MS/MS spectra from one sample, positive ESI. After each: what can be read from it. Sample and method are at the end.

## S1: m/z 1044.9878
strong (>30%): 1044.9877 [C67H130NO6+ (precursor)]
medium (5-30%): 575.5023 [C37H67O4+] 603.5327 745.7045 [C49H93O4+] 747.7244 [C49H95O4+] 771.7197
weak (<5%): 549.4881 577.5154 615.4724 631.5598 659.5944 687.6236 717.6693 743.6891 [C49H91O4+] 773.7381 [C51H97O4+]
Call: C67H130NO6+; most likely C67H126O6 as [M+NH4]+. No structure assigned. Likely class: Glycerolipids. tR 741 s.

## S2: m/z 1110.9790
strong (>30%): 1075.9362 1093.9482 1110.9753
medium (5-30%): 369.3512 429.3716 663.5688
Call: No confident match or formula. tR 744 s.

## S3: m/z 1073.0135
strong (>30%): 1073.0193 [C69H134NO6+ (precursor)]
medium (5-30%): 577.5173 661.6124 [C43H81O4+] 689.6431 [C45H85O4+] 773.7369 [C51H97O4+] 799.7532 [C53H99O4+]
weak (<5%): 605.5493 [C39H73O4+] 659.6000 [C43H79O4+] 687.6273 [C45H83O4+] 715.6583 [C47H87O4+] 717.6746 [C47H89O4+] 745.7021 771.7193 1055.9924 [C69H131O6+ (NH3 lost)]
Call: Ion formula probably C69H134NO6+. tR 757 s.

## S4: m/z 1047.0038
strong (>30%): 1047.0000 [C67H132NO6+ (precursor)]
medium (5-30%): 577.5197 747.7217 [C49H95O4+] 773.7385 [C51H97O4+]
weak (<5%): 551.5070 605.5518 [C39H73O4+] 745.7014 1029.9784 [C67H129O6+ (NH3 lost)]
Call: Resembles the [M+NH4]+ spectrum of TG 58:1 (m/z 962.9110); the precursor differs by +C6H12. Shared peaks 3, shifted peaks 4. Likely C67H128O6, observed as [M+NH4]+. The link is tentative. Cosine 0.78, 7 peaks. tR 768 s.

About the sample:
Organism or sample type: Rattus norvegicus
This injection: genotype: low capacity runner; time: 52 weeks of diet; feeding state: Fed; material: plasma; treatment: caloric restriction 40%; method: reversed phase LC-QTOF
Dataset: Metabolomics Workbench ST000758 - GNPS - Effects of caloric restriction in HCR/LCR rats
